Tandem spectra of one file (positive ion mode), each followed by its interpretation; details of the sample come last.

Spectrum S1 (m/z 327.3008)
1. 81.070,342 C6H9+
2. 84.081,1000 C5H10N+
3. 95.086,146 C7H11+
4. 98.097,96 C6H12N+
5. 127.123,193 C7H15N2+
6. 189.091,52
7. 203.107,66
8. 231.102,71
9. 249.112,64
10. 263.128,56
11. 264.124,53
12. 277.108,42
13. 291.123,48
14. 292.124,48
15. 295.275,200 C18H35N2O+ loss of CH4O
16. 309.134,47
17. 310.131,110
18. 327.301,443 precursor
Interpretation: C19H39N2O2+; most likely C19H38N2O2 as [M+H]+. No structure assigned. Elutes at 4.9 min.

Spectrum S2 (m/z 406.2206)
1. 89.060,1000 C4H9O2+
2. 107.026,901 C4H8ClO+
3. 133.086,674 C6H13O3+
4. 151.052,654 C6H12ClO2+
5. 177.112,155 C8H17O4+
6. 195.079,395 C8H16ClO3+
7. 205.086,51
8. 233.080,52
9. 247.096,48
10. 265.105,51
11. 293.102,68
12. 311.113,75
13. 325.130,67
14. 339.107,66
15. 353.122,69
16. 371.141,67
17. 389.198,408
18. 406.219,312 precursor
Interpretation: C16H37ClNO8+; most likely C16H33ClO8 as [M+NH4]+. No structure assigned. Elutes at 4.9 min.
Chance of each structure for C16H33ClO8 [M+NH4]+: OCCOCCOCCOCCOCCOCCOCCOCCCl, p=47%; not listed, p=53%

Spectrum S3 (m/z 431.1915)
1. 79.054,69 C6H7+
2. 81.070,132 C6H9+
3. 93.070,55 C7H9+
4. 109.065,223 C7H9O+
5. 111.044,112 C6H7O2+
6. 113.060,114 C6H9O2+
7. 121.065,53 C8H9O+
8. 127.076,76 C7H11O2+
9. 137.060,1000 C8H9O2+
10. 149.060,68 C9H9O2+
11. 155.070,848 C8H11O3+
12. 167.071,122 C9H11O3+
13. 169.086,201 C9H13O3+
14. 187.097,120 C9H15O4+
15. 195.065,170 C10H11O4+
16. 213.076,89 C10H13O5+
17. 227.091,89 C11H15O5+
18. 245.102,161 C11H17O6+
Interpretation: C20H31O10+; most likely C20H30O10 as [M+H]+. No structure assigned. Elutes at 5.7 min.

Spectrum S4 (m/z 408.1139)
1. 85.029,129 C4H5O2+
2. 103.039,213 C4H7O3+
3. 113.023,1000 C5H5O3+
4. 131.034,16
5. 201.040,12
6. 243.050,131 C10H11O7+
7. 295.133,13
8. 313.144,18
9. 327.159,25
10. 345.170,24
11. 355.154,22
12. 359.061,17
13. 359.150,14
14. 373.126,13
15. 373.165,52
16. 391.087,14
17. 391.137,16
18. 391.176,50
Interpretation: C15H22NO12+; most likely C15H18O12 as [M+NH4]+. No structure assigned. Elutes at 6.3 min.

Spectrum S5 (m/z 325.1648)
1. 107.086,249 C8H11+
2. 127.075,248 C7H11O2+
3. 137.060,730 C8H9O2+
4. 149.096,408 C10H13O+
5. 159.117,277 C12H15+
6. 167.071,372 C9H11O3+
7. 179.107,303 C11H15O2+
8. 187.112,314 C13H15O+
9. 205.122,545 C13H17O2+
10. 215.107,366 C14H15O2+
11. 217.159,338 C15H21O+
12. 233.117,1000 C14H17O3+ loss of C3H8O3
13. 245.154,248 C16H21O2+ loss of CH4O4
14. 251.128,418 C14H19O4+ loss of C3H6O2
15. 257.117,257 C16H17O3+ loss of CH8O3
16. 275.128,323 C16H19O4+ loss of CH6O2
17. 289.180,258
18. 293.138,279
Interpretation: C17H25O6+; most likely C17H24O6 as [M+H]+. No structure assigned. Elutes at 8.0 min.

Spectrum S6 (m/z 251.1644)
1. 145.101,102 C11H13+
2. 147.117,185 C11H15+
3. 149.096,56 C10H13O+
4. 157.101,79 C12H13+ loss of C3H10O3
5. 163.112,76 C11H15O+ loss of C4H8O2
6. 173.096,60 C12H13O+ loss of C3H10O2
7. 175.112,221 C12H15O+ loss of C3H8O2
8. 187.148,65 C14H19+ loss of CH2O2 + H2O
9. 191.107,171 C12H15O2+ loss of C3H8O
10. 191.143,56 C13H19O+ loss of C2H4O2
11. 197.133,80 C15H17+ loss of 3 H2O
12. 205.123,56 C13H17O2+ loss of C2H6O
13. 205.159,190 C14H21O+ loss of CH2O2
14. 215.143,115 C15H19O+ loss of 2 H2O
15. 219.102,54
16. 233.118,55
17. 233.154,160 C15H21O2+ loss of H2O
18. 251.164,1000 precursor
Interpretation: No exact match. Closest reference: parthenolide, C=C1C(=O)OC2C1CCC(C)=CCCC1(C)OC21 ([M+H]+ 249.1485), shifted by +2.0157 (+H2). Formula C15H22O3, [M+H]+. Probably two more hydrogens (a reduced form); the site is not known. The formula is firmer than the structure. Elutes at 8.3 min.

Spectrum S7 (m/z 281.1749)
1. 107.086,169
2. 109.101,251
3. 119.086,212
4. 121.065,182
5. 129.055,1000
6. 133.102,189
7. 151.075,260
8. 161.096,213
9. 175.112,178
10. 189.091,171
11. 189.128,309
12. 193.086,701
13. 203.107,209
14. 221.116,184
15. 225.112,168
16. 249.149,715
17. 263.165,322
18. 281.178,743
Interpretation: No annotation. Elutes at 8.7 min.

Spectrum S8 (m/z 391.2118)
1. 115.075,58 C6H11O2+
2. 135.081,34
3. 143.070,48 C7H11O3+
4. 149.024,1000 C8H5O3+
5. 149.096,43 C10H13O+
6. 161.096,58 C11H13O+
7. 167.034,73 C8H7O4+
8. 173.096,832 C12H13O+
9. 197.096,31
10. 199.112,31
11. 201.091,33
12. 239.144,31
13. 281.154,90 C19H21O2+
14. 299.164,168 C19H23O3+ loss of C3H8O3
15. 309.149,66 C20H21O3+ loss of C2H10O3
16. 327.160,83 C20H23O4+ loss of C2H8O2
17. 341.175,31
18. 391.211,41 precursor
Interpretation: Composition C22H31O6+; not identified further. Elutes at 8.8 min.

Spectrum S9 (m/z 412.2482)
1. 79.055,435 C6H7+
2. 91.054,418 C7H7+
3. 95.049,645 C6H7O+
4. 105.070,1000 C8H9+
5. 107.086,406 C8H11+
6. 119.086,388 C9H11+
7. 121.065,820 C8H9O+
8. 131.086,744 C10H11+
9. 159.081,696 C11H11O+
10. 183.117,504 C14H15+
11. 201.127,857 C14H17O+
12. 285.148,447 C18H21O3+
13. 317.175,548 C19H25O4+ loss of C6H9N
14. 335.185,401
15. 345.170,492
16. 363.180,812
17. 377.196,464
18. 395.210,451
Interpretation: Composition C25H34NO4+; not identified further. Elutes at 9.2 min.

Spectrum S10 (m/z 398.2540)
1. 79.054,463 C6H7+
2. 81.070,570 C6H9+
3. 91.054,715 C7H7+
4. 93.070,562 C7H9+
5. 105.070,735 C8H9+
6. 117.070,557 C9H9+
7. 119.086,672 C9H11+
8. 131.086,621 C10H11+
9. 143.086,434 C11H11+
10. 145.101,766 C11H13+
11. 147.117,1000 C11H15+
12. 157.101,594 C12H13+
13. 159.117,678 C12H15+
14. 169.101,557 C13H13+
15. 183.117,698 C14H15+
16. 187.112,593 C13H15O+
17. 201.128,561
18. 219.138,569
Interpretation: Level 3: related to the [M+NH4]+ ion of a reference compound, CC1CCC2(C)C(CC(O)C(O)C23CO3)C1(C)CCC1=CC(=O)OC1O, with +CH2 (+14.0157 Da). So [M+NH4]+ of C21H32O6. The link is tentative. Elutes at 9.6 min.

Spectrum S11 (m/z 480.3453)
1. 81.070,15
2. 86.097,96 C5H12N+
3. 93.070,22
4. 95.086,26
5. 104.107,1000 C5H14NO+
6. 105.070,19
7. 107.086,22
8. 109.101,23
9. 119.086,18
10. 121.101,20
11. 125.000,57 C2H6O4P+
12. 133.101,21
13. 135.081,33
14. 145.101,19
15. 147.117,15
16. 184.074,123 C5H15NO4P+
17. 431.203,15
18. 480.345,193 precursor
Interpretation: Composition C24H51NO6P+; not identified further. Elutes at 9.8 min.

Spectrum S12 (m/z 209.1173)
1. 81.070,85 C6H9+
2. 83.049,158 C5H7O+
3. 93.070,84 C7H9+
4. 97.065,76 C6H9O+
5. 107.049,74 C7H7O+
6. 107.085,147 C8H11+
7. 109.029,81
8. 111.044,253 C6H7O2+ loss of C6H10O
9. 121.101,124 C9H13+ loss of C3H4O3
10. 125.060,186 C7H9O2+ loss of C5H8O
11. 131.086,80 C10H11+ loss of C2H6O3
12. 135.117,140 C10H15+ loss of C2H2O3
13. 149.096,220 C10H13O+ loss of C2H4O2
14. 153.055,273 C8H9O3+ loss of C4H8
15. 163.112,125
16. 181.122,310 C11H17O2+ loss of CO
17. 191.107,243 C12H15O2+ loss of H2O
18. 209.117,1000 precursor
Interpretation: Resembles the [M+H-2H2O]+ spectrum of Dihydrojasmonic Acid (CCCCCC1C(=O)CCC1CC(=O)O, m/z 177.1274); the precursor differs by +O2. Ion formula C12H17O3+. The scaffold is a hypothesis. Elutes at 10.0 min.

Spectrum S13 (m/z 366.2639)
1. 79.054,356 C6H7+
2. 81.070,463 C6H9+
3. 91.054,414 C7H7+
4. 93.070,453 C7H9+
5. 105.070,440 C8H9+
6. 107.049,405 C7H7O+
7. 107.086,483 C8H11+
8. 117.070,392 C9H9+
9. 119.086,510 C9H11+
10. 121.101,399 C9H13+
11. 131.086,445 C10H11+
12. 133.101,366 C10H13+
13. 145.101,638 C11H13+
14. 149.096,1000 C10H13O+
15. 159.117,397 C12H15+
16. 169.101,411 C13H13+
17. 183.117,422 C14H15+
18. 187.112,469
Interpretation: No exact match. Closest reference: 7-hydroxy-1,4a-dimethyl-9-oxo-7-propan-2-yl-2,3,4,4b,5,6,10,10a-octahydrophenanthrene-1-carboxylic acid, CC(C)C1(O)C=C2C(=O)CC3C(C)(C(=O)O)CCCC3(C)C2CC1 ([M+NH4]+ 352.2482), shifted by +14.0157 (+CH2). So [M+NH4]+ of C21H32O4. The link is tentative. Elutes at 10.1 min.

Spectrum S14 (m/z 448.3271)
1. 81.070,59 C6H9+
2. 83.086,144 C6H11+
3. 93.070,156 C7H9+
4. 95.086,426 C7H11+
5. 97.065,112 C6H9O+
6. 107.086,316 C8H11+
7. 109.101,297 C8H13+
8. 117.055,972 C5H9O3+
9. 119.086,68 C9H11+
10. 121.101,243 C9H13+
11. 125.096,77 C8H13O+
12. 135.117,1000 C10H15+
13. 149.133,113 C11H17+
14. 153.128,230 C10H17O+
15. 163.097,84 C7H15O4+
16. 191.180,259 C14H23+
17. 209.190,57 C14H25O+
18. 223.118,759 C9H19O6+
Interpretation: C23H46NO7+; most likely C23H42O7 as [M+NH4]+. No structure assigned. Elutes at 10.2 min.

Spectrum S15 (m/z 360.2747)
1. 81.070,41 C6H9+
2. 83.086,154 C6H11+
3. 93.070,135 C7H9+
4. 95.086,453 C7H11+
5. 97.065,107 C6H9O+
6. 103.039,106 C4H7O3+
7. 107.086,299 C8H11+
8. 109.101,297 C8H13+
9. 117.055,300 C5H9O3+
10. 119.086,60 C9H11+
11. 121.101,253 C9H13+
12. 125.096,64 C8H13O+
13. 135.065,413 C5H11O4+
14. 135.117,1000 C10H15+
15. 149.133,111 C11H17+
16. 153.128,249 C10H17O+
17. 191.180,282 C14H23+
18. 209.190,61 C14H25O+
Interpretation: C19H38NO5+; most likely C19H34O5 as [M+NH4]+. No structure assigned. Elutes at 10.2 min.

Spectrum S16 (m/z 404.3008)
1. 81.070,84 C6H9+
2. 83.086,163 C6H11+
3. 93.070,167 C7H9+
4. 95.086,215 C7H11+
5. 107.086,299 C8H11+
6. 109.101,175 C8H13+
7. 117.055,302 C5H9O3+
8. 119.086,100 C9H11+
9. 121.101,272 C9H13+
10. 125.096,69 C8H13O+
11. 133.101,73 C10H13+
12. 135.065,142 C5H11O4+
13. 135.117,1000 C10H15+
14. 149.133,118 C11H17+
15. 153.128,95 C10H17O+
16. 179.092,90 C7H15O5+
17. 191.180,316 C14H23+
18. 209.190,76 C14H25O+
Interpretation: C21H42NO6+; most likely C21H38O6 as [M+NH4]+. No structure assigned. Elutes at 10.3 min.

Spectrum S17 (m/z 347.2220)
1. 79.054,602 C6H7+
2. 81.070,650 C6H9+
3. 91.054,621 C7H7+
4. 93.070,653 C7H9+
5. 95.086,577 C7H11+
6. 97.065,605 C6H9O+
7. 105.070,681 C8H9+
8. 107.086,653 C8H11+
9. 119.086,741 C9H11+
10. 121.101,577 C9H13+
11. 125.060,1000 C7H9O2+
12. 131.086,707 C10H11+
13. 133.101,597 C10H13+
14. 145.101,561 C11H13+
15. 147.081,538 C10H11O+
16. 147.117,607 C11H15+
17. 315.195,594
18. 347.221,822 precursor
Interpretation: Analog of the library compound (CC1=CC(=O)C(=O)C(C)CC(CO)C(C)CC2C=C(C)C2CC1); mass difference +27.9949, +CO. Likely C21H30O4, observed as [M+H]+. The scaffold is a hypothesis. Elutes at 10.4 min.

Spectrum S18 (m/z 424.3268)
1. 81.070,104 C6H9+
2. 85.101,390 C6H13+
3. 87.044,80 C4H7O2+
4. 89.060,805 C4H9O2+
5. 93.070,84 C7H9+
6. 95.086,80 C7H11+
7. 107.086,98 C8H11+
8. 109.101,244 C8H13+
9. 117.055,1000 C5H9O3+
10. 121.101,95 C9H13+
11. 125.096,84 C8H13O+
12. 127.112,106 C8H15O+
13. 133.086,433 C6H13O3+
14. 133.101,90 C10H13+
15. 143.107,128 C8H15O2+
16. 239.149,197 C10H23O6+
17. 267.144,253 C11H23O7+
18. 407.338,85
Interpretation: C21H46NO7+; most likely C21H42O7 as [M+NH4]+. No structure assigned. Class: Carboxylic acids and derivatives. Elutes at 10.7 min.

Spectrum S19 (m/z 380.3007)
1. 79.055,29
2. 81.070,45 C6H9+
3. 85.101,111 C6H13+
4. 87.044,67 C4H7O2+
5. 89.060,1000 C4H9O2+
6. 91.054,34
7. 93.070,30
8. 107.070,61 C4H11O3+
9. 117.055,735 C5H9O3+
10. 131.086,32
11. 133.086,460 C6H13O3+
12. 145.101,32
13. 149.096,40
14. 151.097,76 C6H15O4+
15. 163.097,59 C7H15O4+
16. 177.112,80 C8H17O4+
17. 195.123,853 C8H19O5+
18. 223.118,254 C9H19O6+
Interpretation: C19H42NO6+; most likely C19H38O6 as [M+NH4]+. No structure assigned. Elutes at 10.7 min.
Chance of each structure for C19H38O6 [M+NH4]+: methyl 2-[2-[2-(2-decoxyethoxy)ethoxy]ethoxy]acetate, CCCCCCCCCCOCCOCCOCCOCC(=O)OC, p=46%; not listed, p=54%

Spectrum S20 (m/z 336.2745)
1. 85.101,69 C6H13+
2. 87.044,49 C4H7O2+
3. 89.060,891
4. 103.039,20
5. 103.075,11
6. 107.070,69 C4H11O3+
7. 117.055,685 C5H9O3+
8. 119.070,35
9. 133.086,149
10. 147.065,18
11. 151.097,1000 C6H15O4+
12. 179.092,189 C7H15O5+
Interpretation: C17H38NO5+; most likely C17H34O5 as [M+NH4]+. No structure assigned. Elutes at 10.7 min.
Chance of each structure for C17H34O5 [M+NH4]+: methyl 2-[2-(2-decoxyethoxy)ethoxy]acetate, CCCCCCCCCCOCCOCCOCC(=O)OC, p=22%; not listed, p=78%

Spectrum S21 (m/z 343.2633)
1. 81.070,317 C6H9+
2. 107.086,214 C8H11+
3. 109.101,314 C8H13+
4. 119.086,209 C9H11+
5. 121.101,273 C9H13+
6. 141.091,192 C8H13O2+
7. 145.101,319 C11H13+
8. 147.117,181 C11H15+
9. 157.101,215 C12H13+
10. 159.117,574 C12H15+
11. 173.133,259 C13H17+
12. 187.148,168 C14H19+
13. 201.164,230 C15H21+
14. 213.164,269 C16H21+
15. 215.180,453 C16H23+
16. 269.227,307 C20H29+ loss of C3H6O2
17. 287.200,206 C19H27O2+ loss of C4H8
18. 343.264,1000 precursor
Interpretation: Composition C23H35O2+; not identified further. Elutes at 11.1 min.

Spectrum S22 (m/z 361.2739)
1. 81.070,1000 C6H9+
2. 93.070,511 C7H9+
3. 95.086,403 C7H11+
4. 107.086,902 C8H11+
5. 109.065,491
6. 109.101,864 C8H13+
7. 119.086,707 C9H11+
8. 121.101,563 C9H13+
9. 133.101,438 C10H13+
10. 135.117,373 C10H15+
11. 141.091,507 C8H13O2+
12. 145.101,564 C11H13+
13. 147.117,507 C11H15+
14. 159.117,957 C12H15+
15. 161.133,384 C12H17+
16. 173.133,493 C13H17+
17. 213.164,340 C16H21+
18. 215.179,501 C16H23+
Interpretation: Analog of Dihydrotestosterone (CC12CCC3C(CCC4CC(=O)CCC43C)C1CCC2O); mass difference +70.0419, +C4H6O. Formula C23H36O3, [M+H]+. The formula is firmer than the structure. Elutes at 11.1 min.

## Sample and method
Source given for the study: Ocean Environmental Samples
Mass spectrometer: Q Exactive
This injection: method: Q Exactive
Dataset: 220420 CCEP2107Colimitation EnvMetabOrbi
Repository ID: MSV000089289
